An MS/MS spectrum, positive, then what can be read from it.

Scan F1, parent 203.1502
60.081   34 / 62.060   7 / 70.065   55 C4H8N+ / 71.061   12 C3H7N2+ / 72.081   6 C4H10N+ / 85.029   59 / 88.087   53 C3H10N3+ / 98.060   18 / 100.039   7 / 102.091   21 / 115.087   6 C5H11N2O+ / 116.071   65 C5H10NO2+ / 144.066   10 / 145.049   8 / 158.093   11 C6H12N3O2+ / 158.129   38 C7H16N3O+ / 172.108   6 / 203.153   100
Call: [M+H]+ of C8H18N4O2. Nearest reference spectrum N,N-dimethylarginine, CN(C)C(N)=NCCCC(N)C(=O)O; the fit is partial, so an isomer is as likely. tR 0.3 min.

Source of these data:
Instrument: Q Exactive
Study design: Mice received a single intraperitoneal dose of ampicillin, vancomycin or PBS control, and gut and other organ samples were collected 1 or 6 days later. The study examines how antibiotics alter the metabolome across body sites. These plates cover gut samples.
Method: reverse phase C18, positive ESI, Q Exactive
Run type: blank
Project: ABX 3D Mouse Plates 1-16
